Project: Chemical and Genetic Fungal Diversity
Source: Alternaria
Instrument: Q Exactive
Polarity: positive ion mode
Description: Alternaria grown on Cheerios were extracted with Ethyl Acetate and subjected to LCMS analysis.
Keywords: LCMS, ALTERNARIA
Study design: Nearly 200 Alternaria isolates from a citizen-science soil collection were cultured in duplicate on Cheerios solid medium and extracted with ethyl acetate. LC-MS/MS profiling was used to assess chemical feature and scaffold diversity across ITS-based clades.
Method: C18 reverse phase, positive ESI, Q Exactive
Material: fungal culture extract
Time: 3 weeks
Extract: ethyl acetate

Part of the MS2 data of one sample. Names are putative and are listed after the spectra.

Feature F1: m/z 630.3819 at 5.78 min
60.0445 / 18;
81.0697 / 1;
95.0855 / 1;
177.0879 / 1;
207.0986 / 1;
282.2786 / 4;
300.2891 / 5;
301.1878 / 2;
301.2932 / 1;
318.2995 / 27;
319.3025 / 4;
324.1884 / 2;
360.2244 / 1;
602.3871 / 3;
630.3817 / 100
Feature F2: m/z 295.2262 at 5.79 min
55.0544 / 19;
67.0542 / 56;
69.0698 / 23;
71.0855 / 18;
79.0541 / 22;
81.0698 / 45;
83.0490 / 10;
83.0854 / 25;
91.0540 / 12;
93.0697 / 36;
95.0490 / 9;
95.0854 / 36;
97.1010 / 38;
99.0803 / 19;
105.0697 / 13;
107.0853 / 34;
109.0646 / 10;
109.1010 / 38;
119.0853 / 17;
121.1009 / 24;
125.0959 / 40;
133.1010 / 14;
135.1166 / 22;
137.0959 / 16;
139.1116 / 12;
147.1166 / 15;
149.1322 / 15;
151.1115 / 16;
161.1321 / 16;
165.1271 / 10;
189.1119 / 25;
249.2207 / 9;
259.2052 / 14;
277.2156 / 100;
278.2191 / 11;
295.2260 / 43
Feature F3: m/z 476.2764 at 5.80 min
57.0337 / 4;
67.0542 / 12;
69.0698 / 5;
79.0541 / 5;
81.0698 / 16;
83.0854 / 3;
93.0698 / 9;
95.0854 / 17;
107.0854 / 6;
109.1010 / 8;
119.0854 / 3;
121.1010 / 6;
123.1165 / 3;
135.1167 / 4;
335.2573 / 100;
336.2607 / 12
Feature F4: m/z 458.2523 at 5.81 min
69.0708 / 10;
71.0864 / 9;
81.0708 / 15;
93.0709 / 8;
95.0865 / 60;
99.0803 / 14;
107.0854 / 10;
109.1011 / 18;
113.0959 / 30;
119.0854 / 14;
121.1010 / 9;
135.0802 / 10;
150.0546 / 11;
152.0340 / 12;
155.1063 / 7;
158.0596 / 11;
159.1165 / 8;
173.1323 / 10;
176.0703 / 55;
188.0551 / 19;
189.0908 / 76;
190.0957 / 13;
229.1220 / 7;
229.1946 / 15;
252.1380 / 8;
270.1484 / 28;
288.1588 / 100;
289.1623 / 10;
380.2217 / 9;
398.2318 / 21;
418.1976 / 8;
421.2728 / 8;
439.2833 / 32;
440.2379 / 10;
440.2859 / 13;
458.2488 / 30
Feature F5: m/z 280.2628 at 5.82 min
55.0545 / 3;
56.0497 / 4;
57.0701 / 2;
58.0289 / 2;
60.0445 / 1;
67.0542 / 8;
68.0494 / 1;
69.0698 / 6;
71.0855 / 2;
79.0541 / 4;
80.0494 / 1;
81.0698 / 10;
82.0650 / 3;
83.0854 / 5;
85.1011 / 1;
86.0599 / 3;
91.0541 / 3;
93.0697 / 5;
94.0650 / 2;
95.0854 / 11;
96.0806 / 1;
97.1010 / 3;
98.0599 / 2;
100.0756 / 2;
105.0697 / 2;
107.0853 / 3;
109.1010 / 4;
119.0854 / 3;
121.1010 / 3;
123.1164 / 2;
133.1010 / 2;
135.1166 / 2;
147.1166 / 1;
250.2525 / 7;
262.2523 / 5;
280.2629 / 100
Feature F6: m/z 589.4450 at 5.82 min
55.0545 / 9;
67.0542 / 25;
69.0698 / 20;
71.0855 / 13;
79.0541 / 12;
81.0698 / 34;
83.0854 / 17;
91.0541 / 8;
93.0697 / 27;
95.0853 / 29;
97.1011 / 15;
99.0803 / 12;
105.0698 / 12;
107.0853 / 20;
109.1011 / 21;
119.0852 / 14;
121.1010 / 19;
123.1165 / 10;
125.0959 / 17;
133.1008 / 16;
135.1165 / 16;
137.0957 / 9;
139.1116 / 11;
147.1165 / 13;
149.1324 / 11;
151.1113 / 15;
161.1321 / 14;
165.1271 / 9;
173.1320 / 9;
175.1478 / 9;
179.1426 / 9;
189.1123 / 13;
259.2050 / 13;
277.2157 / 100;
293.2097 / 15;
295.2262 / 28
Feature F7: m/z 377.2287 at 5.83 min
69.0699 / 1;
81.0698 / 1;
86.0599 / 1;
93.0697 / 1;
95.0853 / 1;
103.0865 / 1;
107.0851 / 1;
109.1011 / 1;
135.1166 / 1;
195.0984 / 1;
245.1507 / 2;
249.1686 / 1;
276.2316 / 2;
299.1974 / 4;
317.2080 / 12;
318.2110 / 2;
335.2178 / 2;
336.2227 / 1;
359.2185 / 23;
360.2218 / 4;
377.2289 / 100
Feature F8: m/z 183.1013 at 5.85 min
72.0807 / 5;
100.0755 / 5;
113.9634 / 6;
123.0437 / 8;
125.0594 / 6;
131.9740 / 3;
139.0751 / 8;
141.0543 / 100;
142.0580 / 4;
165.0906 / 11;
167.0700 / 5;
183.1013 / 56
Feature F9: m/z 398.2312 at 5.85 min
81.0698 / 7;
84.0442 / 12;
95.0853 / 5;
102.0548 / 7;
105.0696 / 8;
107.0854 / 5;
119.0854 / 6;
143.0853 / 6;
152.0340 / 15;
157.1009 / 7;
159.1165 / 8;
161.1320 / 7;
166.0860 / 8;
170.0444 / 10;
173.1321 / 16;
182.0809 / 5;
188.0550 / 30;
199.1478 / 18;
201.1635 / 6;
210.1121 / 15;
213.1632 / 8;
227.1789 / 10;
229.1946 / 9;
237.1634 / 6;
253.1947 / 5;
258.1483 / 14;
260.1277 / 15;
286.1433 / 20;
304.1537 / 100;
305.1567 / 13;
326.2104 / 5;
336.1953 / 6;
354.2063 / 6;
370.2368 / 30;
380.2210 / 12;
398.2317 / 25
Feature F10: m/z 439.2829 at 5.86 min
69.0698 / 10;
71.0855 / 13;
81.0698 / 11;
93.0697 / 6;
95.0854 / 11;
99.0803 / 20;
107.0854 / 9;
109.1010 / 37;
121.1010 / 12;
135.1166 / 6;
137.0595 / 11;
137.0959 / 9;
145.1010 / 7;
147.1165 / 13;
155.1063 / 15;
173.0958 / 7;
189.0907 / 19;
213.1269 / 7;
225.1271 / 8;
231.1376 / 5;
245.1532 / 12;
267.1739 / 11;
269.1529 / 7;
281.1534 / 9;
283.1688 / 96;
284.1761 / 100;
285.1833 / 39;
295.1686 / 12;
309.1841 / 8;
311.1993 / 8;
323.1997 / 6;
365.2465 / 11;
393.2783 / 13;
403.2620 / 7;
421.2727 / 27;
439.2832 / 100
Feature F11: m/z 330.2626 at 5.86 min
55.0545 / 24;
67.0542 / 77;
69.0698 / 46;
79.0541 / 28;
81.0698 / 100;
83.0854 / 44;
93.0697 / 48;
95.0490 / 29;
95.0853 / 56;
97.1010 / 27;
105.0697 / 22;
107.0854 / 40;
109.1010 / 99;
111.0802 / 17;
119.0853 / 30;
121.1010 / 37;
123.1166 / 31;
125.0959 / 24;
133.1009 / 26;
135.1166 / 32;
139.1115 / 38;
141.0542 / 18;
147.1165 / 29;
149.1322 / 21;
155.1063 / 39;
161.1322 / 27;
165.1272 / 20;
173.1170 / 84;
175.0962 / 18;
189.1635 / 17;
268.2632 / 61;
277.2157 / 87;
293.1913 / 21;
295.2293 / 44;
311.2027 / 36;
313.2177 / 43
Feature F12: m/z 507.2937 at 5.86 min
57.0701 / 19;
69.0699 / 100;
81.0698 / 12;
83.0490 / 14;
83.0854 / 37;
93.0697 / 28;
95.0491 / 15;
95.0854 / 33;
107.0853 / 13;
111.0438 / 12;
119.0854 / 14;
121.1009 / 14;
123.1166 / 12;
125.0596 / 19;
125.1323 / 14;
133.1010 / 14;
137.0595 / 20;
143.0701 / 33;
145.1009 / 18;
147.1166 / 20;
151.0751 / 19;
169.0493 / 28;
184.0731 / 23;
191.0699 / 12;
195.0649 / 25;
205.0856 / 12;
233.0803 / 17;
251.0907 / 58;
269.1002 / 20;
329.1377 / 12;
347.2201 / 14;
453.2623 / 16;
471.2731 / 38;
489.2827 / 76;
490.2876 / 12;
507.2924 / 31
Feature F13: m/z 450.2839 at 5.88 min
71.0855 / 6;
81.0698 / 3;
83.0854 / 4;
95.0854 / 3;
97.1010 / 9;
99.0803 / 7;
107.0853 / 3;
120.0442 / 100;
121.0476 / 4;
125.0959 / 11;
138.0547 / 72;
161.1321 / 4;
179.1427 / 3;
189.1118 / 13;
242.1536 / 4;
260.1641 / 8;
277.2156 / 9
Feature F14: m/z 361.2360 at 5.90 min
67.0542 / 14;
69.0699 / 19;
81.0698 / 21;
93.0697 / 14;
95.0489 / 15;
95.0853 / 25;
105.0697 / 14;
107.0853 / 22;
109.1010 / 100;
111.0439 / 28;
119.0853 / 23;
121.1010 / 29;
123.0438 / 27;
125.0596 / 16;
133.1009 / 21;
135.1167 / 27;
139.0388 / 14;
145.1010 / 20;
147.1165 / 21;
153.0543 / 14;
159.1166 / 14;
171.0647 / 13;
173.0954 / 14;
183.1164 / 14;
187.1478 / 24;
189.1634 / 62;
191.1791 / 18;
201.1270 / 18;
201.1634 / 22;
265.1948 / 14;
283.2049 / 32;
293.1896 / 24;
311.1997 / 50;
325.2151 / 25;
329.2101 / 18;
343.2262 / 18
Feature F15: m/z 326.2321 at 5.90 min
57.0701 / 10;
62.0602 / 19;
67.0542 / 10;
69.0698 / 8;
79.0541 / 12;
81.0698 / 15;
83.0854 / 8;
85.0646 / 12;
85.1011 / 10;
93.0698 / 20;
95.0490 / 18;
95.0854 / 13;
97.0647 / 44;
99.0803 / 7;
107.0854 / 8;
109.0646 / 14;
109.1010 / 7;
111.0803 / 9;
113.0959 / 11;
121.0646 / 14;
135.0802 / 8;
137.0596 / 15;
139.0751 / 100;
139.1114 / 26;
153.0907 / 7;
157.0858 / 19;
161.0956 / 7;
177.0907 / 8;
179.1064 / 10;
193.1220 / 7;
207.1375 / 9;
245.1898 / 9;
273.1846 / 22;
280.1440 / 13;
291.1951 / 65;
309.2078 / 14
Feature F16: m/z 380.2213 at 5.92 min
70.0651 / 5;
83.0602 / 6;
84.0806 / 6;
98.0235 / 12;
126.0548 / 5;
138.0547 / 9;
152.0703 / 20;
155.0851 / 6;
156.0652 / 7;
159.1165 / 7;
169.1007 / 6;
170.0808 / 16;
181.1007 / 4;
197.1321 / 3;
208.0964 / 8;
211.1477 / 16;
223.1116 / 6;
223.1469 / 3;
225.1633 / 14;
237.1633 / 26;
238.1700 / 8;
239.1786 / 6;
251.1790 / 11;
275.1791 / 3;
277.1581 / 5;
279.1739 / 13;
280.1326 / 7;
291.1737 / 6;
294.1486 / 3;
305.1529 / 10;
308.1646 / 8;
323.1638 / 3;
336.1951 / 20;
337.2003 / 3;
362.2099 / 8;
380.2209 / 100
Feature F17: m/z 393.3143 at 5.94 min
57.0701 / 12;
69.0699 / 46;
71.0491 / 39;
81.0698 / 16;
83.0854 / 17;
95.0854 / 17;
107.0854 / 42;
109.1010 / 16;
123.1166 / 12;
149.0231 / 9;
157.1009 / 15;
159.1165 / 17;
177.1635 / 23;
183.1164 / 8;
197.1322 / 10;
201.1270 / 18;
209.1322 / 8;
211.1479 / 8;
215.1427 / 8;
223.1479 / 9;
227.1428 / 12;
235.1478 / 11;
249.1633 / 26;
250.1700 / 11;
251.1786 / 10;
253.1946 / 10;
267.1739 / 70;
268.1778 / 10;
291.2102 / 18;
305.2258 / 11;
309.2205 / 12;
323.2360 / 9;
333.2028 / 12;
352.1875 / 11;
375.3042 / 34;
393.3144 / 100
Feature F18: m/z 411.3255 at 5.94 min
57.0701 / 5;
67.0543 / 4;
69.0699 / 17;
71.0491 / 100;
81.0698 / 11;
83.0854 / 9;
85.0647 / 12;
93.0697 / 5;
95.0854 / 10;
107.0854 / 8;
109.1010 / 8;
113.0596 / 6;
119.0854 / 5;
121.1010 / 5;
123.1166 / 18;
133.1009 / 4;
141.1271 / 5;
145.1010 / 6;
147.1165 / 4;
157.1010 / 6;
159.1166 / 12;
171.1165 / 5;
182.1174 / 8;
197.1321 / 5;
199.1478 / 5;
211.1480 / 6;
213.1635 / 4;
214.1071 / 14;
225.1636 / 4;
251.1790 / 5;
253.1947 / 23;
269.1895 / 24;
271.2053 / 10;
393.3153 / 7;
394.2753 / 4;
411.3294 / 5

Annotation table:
F1 (630.3819): C31H53N5NaO7+; most likely C31H53N5O7 as [M+Na]+. No structure assigned. Class: Peptidomimetics. This ion alone may not settle the call.
Fragment ions: 60.0445 = C2H6NO+; 81.0697 = C6H9+; 95.0855 = C7H11+; 282.2786 = C18H36NO+; 300.2891 = C18H38NO2+; 301.1878 = C16H26N2NaO2+; 318.2995 = C18H40NO3+; 324.1884 = C14H27N3NaO4+; 602.3871 = C30H53N5NaO6+ (CO lost); 630.3817 = precursor
F2 (295.2262): The ion is C18H31O3+. Class: Fatty Acyls.
Fragment ions: 55.0544 = C4H7+; 67.0542 = C5H7+; 69.0698 = C5H9+; 71.0855 = C5H11+; 79.0541 = C6H7+; 81.0698 = C6H9+; 83.0490 = C5H7O+; 83.0854 = C6H11+; 91.0540 = C7H7+; 93.0697 = C7H9+; 95.0490 = C6H7O+; 95.0854 = C7H11+; 97.1010 = C7H13+ (C11H18O3 lost); 99.0803 = C6H11O+ (C12H20O2 lost); 105.0697 = C8H9+ (C10H22O3 lost); 107.0853 = C8H11+ (C10H20O3 lost); 109.0646 = C7H9O+ (C11H22O2 lost); 109.1010 = C8H13+ (C10H18O3 lost); 119.0853 = C9H11+ (C9H20O3 lost); 125.0959 = C8H13O+ (C10H18O2 lost); 133.1010 = C10H13+ (C8H18O3 lost); 135.1166 = C10H15+ (C8H16O3 lost); 137.0959 = C9H13O+ (C9H18O2 lost); 139.1116 = C9H15O+ (C9H16O2 lost); 147.1166 = C11H15+ (C7H16O3 lost); 149.1322 = C11H17+ (C7H14O3 lost); 151.1115 = C10H15O+ (C8H16O2 lost); 161.1321 = C12H17+ (C6H14O3 lost); 165.1271 = C11H17O+ (C7H14O2 lost); 249.2207 = C17H29O+ (CH2O2 lost); 259.2052 = C18H27O+ (2 H2O lost); 277.2156 = C18H29O2+ (H2O lost); 295.2260 = precursor
F3 (476.2764): Fragments are those of a lysophosphatidylethanolamine. Mass fits LPE 18:3, C23H42NO7P, as [M+H]+.
Fragment ions: 67.0542 = C5H7+; 69.0698 = C5H9+; 79.0541 = C6H7+; 81.0698 = C6H9+; 93.0698 = C7H9+; 95.0854 = C7H11+; 107.0854 = C8H11+; 109.1010 = C8H13+; 335.2573 = C21H35O3+ (C2H8NO4P lost)
F4 (458.2523): The ion is C26H36NO6+.
Fragment ions: 99.0803 = C6H11O+; 107.0854 = C8H11+; 109.1011 = C8H13+; 113.0959 = C7H13O+; 119.0854 = C9H11+; 135.0802 = C9H11O+; 150.0546 = C8H8NO2+; 152.0340 = C7H6NO3+; 155.1063 = C9H15O2+; 158.0596 = C10H8NO+; 159.1165 = C12H15+; 173.1323 = C13H17+; 176.0703 = C10H10NO2+; 188.0551 = C7H10NO5+; 189.0908 = C12H13O2+; 229.1220 = C15H17O2+; 229.1946 = C17H25+; 252.1380 = C17H18NO+; 270.1484 = C17H20NO2+ (C9H16O4 lost); 288.1588 = C17H22NO3+ (C9H14O3 lost); 380.2217 = C24H30NO3+ (C2H6O3 lost); 398.2318 = C24H32NO4+ (C2H4O2 lost); 458.2488 = precursor
F5 (280.2628): The ion is C18H34NO+.
Fragment ions: 55.0545 = C4H7+; 56.0497 = C3H6N+; 57.0701 = C4H9+; 58.0289 = C2H4NO+; 60.0445 = C2H6NO+; 67.0542 = C5H7+; 68.0494 = C4H6N+; 69.0698 = C5H9+; 71.0855 = C5H11+; 79.0541 = C6H7+; 80.0494 = C5H6N+; 81.0698 = C6H9+ (C12H25NO lost); 82.0650 = C5H8N+ (C13H26O lost); 83.0854 = C6H11+ (C12H23NO lost); 85.1011 = C6H13+ (C12H21NO lost); 86.0599 = C4H8NO+ (C14H26 lost); 91.0541 = C7H7+ (C11H27NO lost); 93.0697 = C7H9+ (C11H25NO lost); 94.0650 = C6H8N+ (C12H26O lost); 95.0854 = C7H11+ (C11H23NO lost); 96.0806 = C6H10N+ (C12H24O lost); 97.1010 = C7H13+ (C11H21NO lost); 98.0599 = C5H8NO+ (C13H26 lost); 100.0756 = C5H10NO+ (C13H24 lost); 105.0697 = C8H9+ (C10H25NO lost); 107.0853 = C8H11+ (C10H23NO lost); 109.1010 = C8H13+ (C10H21NO lost); 119.0854 = C9H11+ (C9H23NO lost); 123.1164 = C9H15+ (C9H19NO lost); 133.1010 = C10H13+ (C8H21NO lost); 135.1166 = C10H15+ (C8H19NO lost); 147.1166 = C11H15+ (C7H19NO lost); 250.2525 = C17H32N+ (CH2O lost); 262.2523 = C18H32N+ (H2O lost); 280.2629 = precursor
F6 (589.4450): The ion is C36H61O6+.
Fragment ions: 55.0545 = C4H7+; 67.0542 = C5H7+; 69.0698 = C5H9+; 71.0855 = C5H11+; 79.0541 = C6H7+; 81.0698 = C6H9+; 83.0854 = C6H11+; 91.0541 = C7H7+; 93.0697 = C7H9+; 95.0853 = C7H11+; 97.1011 = C7H13+; 99.0803 = C6H11O+; 105.0698 = C8H9+; 107.0853 = C8H11+; 109.1011 = C8H13+; 119.0852 = C9H11+; 123.1165 = C9H15+; 125.0959 = C8H13O+; 133.1008 = C10H13+; 135.1165 = C10H15+; 137.0957 = C9H13O+; 139.1116 = C9H15O+; 147.1165 = C11H15+; 149.1324 = C11H17+; 151.1113 = C10H15O+; 161.1321 = C12H17+; 165.1271 = C11H17O+; 173.1320 = C13H17+; 175.1478 = C13H19+; 179.1426 = C12H19O+; 189.1123 = C9H17O4+; 259.2050 = C18H27O+; 277.2157 = C18H29O2+; 293.2097 = C18H29O3+; 295.2262 = C18H31O3+
F7 (377.2287): C20H34NaO5+; most likely C20H34O5 as [M+Na]+. No structure assigned.
Fragment ions: 81.0698 = C6H9+; 109.1011 = C8H13+; 135.1166 = C10H15+; 245.1507 = C14H22NaO2+ (C6H12O3 lost); 249.1686 = C12H25O5+ (C8H9Na lost); 299.1974 = C18H28NaO2+ (C2H6O3 lost); 317.2080 = C18H30NaO3+ (C2H4O2 lost); 335.2178 = C18H32NaO4+ (C2H2O lost); 359.2185 = C20H32NaO4+ (H2O lost); 377.2289 = precursor
F8 (183.1013): Level 3: related to the [M+H]+ ion of 2-Methyl-5-(prop-1-en-2-yl)cyclohex-3-enone, C=C(C)C1C=CC(C)C(=O)C1, with +O2 (+31.9898 Da). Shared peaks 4, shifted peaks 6. Likely C10H14O3, observed as [M+H]+. The formula is firmer than the structure.
Fragment ions: 123.0437 = C7H7O2+ (C3H8O lost); 125.0594 = C7H9O2+ (C3H6O lost); 139.0751 = C8H11O2+ (C2H4O lost); 141.0543 = C7H9O3+ (C3H6 lost); 165.0906 = C10H13O2+ (H2O lost); 183.1013 = precursor
F9 (398.2312): The ion is C24H32NO4+.
Fragment ions: 81.0698 = C6H9+; 84.0442 = C4H6NO+; 95.0853 = C7H11+; 102.0548 = C4H8NO2+; 105.0696 = C8H9+; 107.0854 = C8H11+; 119.0854 = C9H11+; 143.0853 = C11H11+; 152.0340 = C7H6NO3+; 157.1009 = C12H13+; 159.1165 = C12H15+; 161.1320 = C12H17+; 166.0860 = C9H12NO2+; 170.0444 = C7H8NO4+; 173.1321 = C13H17+; 182.0809 = C9H12NO3+; 199.1478 = C15H19+ (C9H13NO4 lost); 201.1635 = C15H21+ (C9H11NO4 lost); 210.1121 = C11H16NO3+ (C13H16O lost); 213.1632 = C16H21+ (C8H11NO4 lost); 227.1789 = C17H23+ (C7H9NO4 lost); 229.1946 = C17H25+ (C7H7NO4 lost); 237.1634 = C18H21+ (C6H11NO4 lost); 253.1947 = C19H25+ (C5H7NO4 lost); 258.1483 = C16H20NO2+ (C8H12O2 lost); 260.1277 = C15H18NO3+ (C9H14O lost); 286.1433 = C17H20NO3+ (C7H12O lost); 304.1537 = C17H22NO4+ (C7H10 lost); 326.2104 = C21H28NO2+ (C3H4O2 lost); 336.1953 = C22H26NO2+ (C2H6O2 lost); 354.2063 = C22H28NO3+ (C2H4O lost); 370.2368 = C23H32NO3+ (CO lost); 380.2210 = C24H30NO3+ (H2O lost); 398.2317 = precursor
F10 (439.2829): The ion is C28H39O4+.
Fragment ions: 69.0698 = C5H9+; 71.0855 = C5H11+; 81.0698 = C6H9+; 93.0697 = C7H9+; 95.0854 = C7H11+; 99.0803 = C6H11O+; 107.0854 = C8H11+; 109.1010 = C8H13+; 135.1166 = C10H15+; 137.0595 = C8H9O2+; 137.0959 = C9H13O+; 145.1010 = C11H13+; 147.1165 = C11H15+; 155.1063 = C9H15O2+; 173.0958 = C12H13O+; 189.0907 = C12H13O2+; 213.1269 = C15H17O+; 225.1271 = C16H17O+; 231.1376 = C15H19O2+; 245.1532 = C16H21O2+ (C12H18O2 lost); 267.1739 = C19H23O+ (C9H16O3 lost); 269.1529 = C18H21O2+ (C10H18O2 lost); 281.1534 = C19H21O2+ (C9H18O2 lost); 283.1688 = C19H23O2+ (C9H16O2 lost); 284.1761 = C19H24O2+•; 295.1686 = C20H23O2+ (C8H16O2 lost); 309.1841 = C21H25O2+ (C7H14O2 lost); 311.1993 = C21H27O2+ (C7H12O2 lost); 323.1997 = C22H27O2+ (C6H12O2 lost); 365.2465 = C25H33O2+ (C3H6O2 lost); 393.2783 = C27H37O2+ (CH2O2 lost); 403.2620 = C28H35O2+ (2 H2O lost); 421.2727 = C28H37O3+ (H2O lost); 439.2832 = precursor
F11 (330.2626): The ion is C18H36NO4+.
Fragment ions: 55.0545 = C4H7+; 67.0542 = C5H7+; 69.0698 = C5H9+; 79.0541 = C6H7+; 81.0698 = C6H9+; 83.0854 = C6H11+; 93.0697 = C7H9+; 95.0490 = C6H7O+; 95.0853 = C7H11+; 97.1010 = C7H13+; 105.0697 = C8H9+; 107.0854 = C8H11+; 109.1010 = C8H13+; 111.0802 = C7H11O+; 119.0853 = C9H11+; 123.1166 = C9H15+; 125.0959 = C8H13O+; 133.1009 = C10H13+ (C8H23NO4 lost); 135.1166 = C10H15+ (C8H21NO4 lost); 139.1115 = C9H15O+ (C9H21NO3 lost); 141.0542 = C7H9O3+ (C11H27NO lost); 147.1165 = C11H15+ (C7H21NO4 lost); 149.1322 = C11H17+ (C7H19NO4 lost); 155.1063 = C9H15O2+ (C9H21NO2 lost); 161.1322 = C12H17+ (C6H19NO4 lost); 165.1272 = C11H17O+ (C7H19NO3 lost); 173.1170 = C9H17O3+ (C9H19NO lost); 175.0962 = C8H15O4+ (C10H21N lost); 268.2632 = C17H34NO+ (CH2O3 lost); 277.2157 = C18H29O2+ (2 H2O + NH3 lost)
F12 (507.2937): Best ion formula, uncertain: C28H43O8+.
Fragment ions: 57.0701 = C4H9+; 69.0699 = C5H9+; 81.0698 = C6H9+; 83.0490 = C5H7O+; 83.0854 = C6H11+; 93.0697 = C7H9+; 95.0491 = C6H7O+; 95.0854 = C7H11+; 107.0853 = C8H11+; 111.0438 = C6H7O2+; 119.0854 = C9H11+; 123.1166 = C9H15+; 125.0596 = C7H9O2+; 125.1323 = C9H17+; 133.1010 = C10H13+; 137.0595 = C8H9O2+; 143.0701 = C7H11O3+; 145.1009 = C11H13+; 147.1166 = C11H15+; 151.0751 = C9H11O2+; 169.0493 = C8H9O4+; 184.0731 = C9H12O4+•; 191.0699 = C11H11O3+; 195.0649 = C10H11O4+; 205.0856 = C12H13O3+; 233.0803 = C13H13O4+; 251.0907 = C13H15O5+; 347.2201 = C21H31O4+ (C7H12O4 lost); 453.2623 = C28H37O5+ (3 H2O lost); 471.2731 = C28H39O6+ (2 H2O lost); 489.2827 = C28H41O7+ (H2O lost); 507.2924 = precursor
F13 (450.2839): C25H40NO6+; most likely C25H39NO6 as [M+H]+. No structure assigned.
Fragment ions: 71.0855 = C5H11+; 97.1010 = C7H13+; 99.0803 = C6H11O+; 120.0442 = C7H6NO+; 125.0959 = C8H13O+; 138.0547 = C7H8NO2+; 161.1321 = C12H17+; 189.1118 = C9H17O4+; 260.1641 = C16H22NO2+ (C9H18O4 lost); 277.2156 = C18H29O2+ (C7H11NO4 lost)
F14 (361.2360): The ion is C22H33O4+. Class: Prenol lipids.
Fragment ions: 67.0542 = C5H7+; 69.0699 = C5H9+; 81.0698 = C6H9+; 93.0697 = C7H9+; 95.0489 = C6H7O+; 95.0853 = C7H11+; 105.0697 = C8H9+; 107.0853 = C8H11+; 109.1010 = C8H13+; 111.0439 = C6H7O2+; 119.0853 = C9H11+; 123.0438 = C7H7O2+; 125.0596 = C7H9O2+; 133.1009 = C10H13+; 135.1167 = C10H15+; 139.0388 = C7H7O3+; 145.1010 = C11H13+; 147.1165 = C11H15+; 153.0543 = C8H9O3+; 159.1166 = C12H15+; 171.0647 = C8H11O4+ (C14H22 lost); 173.0954 = C12H13O+ (C10H20O3 lost); 183.1164 = C14H15+ (C8H18O4 lost); 187.1478 = C14H19+ (C8H14O4 lost); 189.1634 = C14H21+ (C8H12O4 lost); 191.1791 = C14H23+ (C8H10O4 lost); 201.1270 = C14H17O+ (C8H16O3 lost); 201.1634 = C15H21+ (C7H12O4 lost); 265.1948 = C20H25+ (C2H8O4 lost); 283.2049 = C20H27O+ (C2H6O3 lost); 293.1896 = C21H25O+ (CH8O3 lost); 311.1997 = C21H27O2+ (CH6O2 lost); 325.2151 = C22H29O2+ (2 H2O lost); 329.2101 = C21H29O3+ (CH4O lost); 343.2262 = C22H31O3+ (H2O lost)
F15 (326.2321): The ion is C18H32NO4+.
Fragment ions: 57.0701 = C4H9+; 67.0542 = C5H7+; 69.0698 = C5H9+; 79.0541 = C6H7+; 81.0698 = C6H9+; 83.0854 = C6H11+; 85.0646 = C5H9O+; 85.1011 = C6H13+; 93.0698 = C7H9+; 95.0490 = C6H7O+; 95.0854 = C7H11+; 97.0647 = C6H9O+; 99.0803 = C6H11O+; 107.0854 = C8H11+; 109.0646 = C7H9O+; 109.1010 = C8H13+; 111.0803 = C7H11O+; 113.0959 = C7H13O+; 121.0646 = C8H9O+; 135.0802 = C9H11O+ (C9H21NO3 lost); 137.0596 = C8H9O2+ (C10H23NO2 lost); 139.0751 = C8H11O2+ (C10H21NO2 lost); 139.1114 = C9H15O+ (C9H17NO3 lost); 153.0907 = C9H13O2+ (C9H19NO2 lost); 157.0858 = C8H13O3+ (C10H19NO lost); 161.0956 = C11H13O+ (C7H19NO3 lost); 177.0907 = C11H13O2+ (C7H19NO2 lost); 179.1064 = C11H15O2+ (C7H17NO2 lost); 193.1220 = C12H17O2+ (C6H15NO2 lost); 207.1375 = C13H19O2+ (C5H13NO2 lost); 245.1898 = C17H25O+ (CH7NO3 lost); 273.1846 = C18H25O2+ (2 H2O + NH3 lost); 291.1951 = C18H27O3+ (H2O + NH3 lost)
F16 (380.2213): The ion is C24H30NO3+.
Fragment ions: 70.0651 = C4H8N+; 84.0806 = C5H10N+; 98.0235 = C4H4NO2+; 126.0548 = C6H8NO2+; 138.0547 = C7H8NO2+; 152.0703 = C8H10NO2+; 155.0851 = C12H11+; 156.0652 = C7H10NO3+; 159.1165 = C12H15+; 169.1007 = C13H13+; 170.0808 = C8H12NO3+; 181.1007 = C14H13+ (C10H17NO3 lost); 197.1321 = C15H17+ (C9H13NO3 lost); 208.0964 = C11H14NO3+ (C13H16 lost); 211.1477 = C16H19+ (C8H11NO3 lost); 223.1116 = C16H15O+ (C8H15NO2 lost); 223.1469 = C17H19+ (C7H11NO3 lost); 225.1633 = C17H21+ (C7H9NO3 lost); 237.1633 = C18H21+ (C6H9NO3 lost); 239.1786 = C18H23+ (C6H7NO3 lost); 251.1790 = C19H23+ (C5H7NO3 lost); 275.1791 = C21H23+ (C3H7NO3 lost); 277.1581 = C20H21O+ (C4H9NO2 lost); 279.1739 = C20H23O+ (C4H7NO2 lost); 280.1326 = C18H18NO2+ (C6H12O lost); 291.1737 = C21H23O+ (C3H7NO2 lost); 294.1486 = C19H20NO2+ (C5H10O lost); 305.1529 = C21H21O2+ (C3H9NO lost); 308.1646 = C20H22NO2+ (C4H8O lost); 323.1638 = C21H23O3+ (C3H7N lost); 336.1951 = C22H26NO2+ (C2H4O lost); 362.2099 = C24H28NO2+ (H2O lost); 380.2209 = precursor
F17 (393.3143): The ion is C28H41O+.
Fragment ions: 57.0701 = C4H9+; 69.0699 = C5H9+; 71.0491 = C4H7O+; 81.0698 = C6H9+; 83.0854 = C6H11+; 95.0854 = C7H11+; 107.0854 = C8H11+; 109.1010 = C8H13+; 123.1166 = C9H15+; 157.1009 = C12H13+; 159.1165 = C12H15+; 177.1635 = C13H21+; 183.1164 = C14H15+; 197.1322 = C15H17+ (C13H24O lost); 201.1270 = C14H17O+ (C14H24 lost); 209.1322 = C16H17+ (C12H24O lost); 211.1479 = C16H19+ (C12H22O lost); 215.1427 = C15H19O+ (C13H22 lost); 223.1479 = C17H19+ (C11H22O lost); 227.1428 = C16H19O+ (C12H22 lost); 235.1478 = C18H19+ (C10H22O lost); 249.1633 = C19H21+ (C9H20O lost); 251.1786 = C19H23+ (C9H18O lost); 253.1946 = C19H25+ (C9H16O lost); 267.1739 = C19H23O+ (C9H18 lost); 291.2102 = C22H27+ (C6H14O lost); 305.2258 = C23H29+ (C5H12O lost); 309.2205 = C22H29O+ (C6H12 lost); 323.2360 = C23H31O+ (C5H10 lost); 375.3042 = C28H39+ (H2O lost); 393.3144 = precursor
F18 (411.3255): The ion is C28H43O2+. Class: Steroids and steroid derivatives.
Fragment ions: 57.0701 = C4H9+; 67.0543 = C5H7+; 69.0699 = C5H9+; 71.0491 = C4H7O+; 81.0698 = C6H9+; 83.0854 = C6H11+; 85.0647 = C5H9O+; 93.0697 = C7H9+; 95.0854 = C7H11+; 107.0854 = C8H11+; 109.1010 = C8H13+; 113.0596 = C6H9O2+; 119.0854 = C9H11+; 123.1166 = C9H15+; 133.1009 = C10H13+; 141.1271 = C9H17O+; 145.1010 = C11H13+; 147.1165 = C11H15+; 157.1010 = C12H13+; 159.1166 = C12H15+; 171.1165 = C13H15+; 197.1321 = C15H17+; 199.1478 = C15H19+; 211.1480 = C16H19+; 225.1636 = C17H21+ (C11H22O2 lost); 251.1790 = C19H23+ (C9H20O2 lost); 253.1947 = C19H25+ (C9H18O2 lost); 269.1895 = C19H25O+ (C9H18O lost); 271.2053 = C19H27O+ (C9H16O lost); 393.3153 = C28H41O+ (H2O lost); 411.3294 = precursor
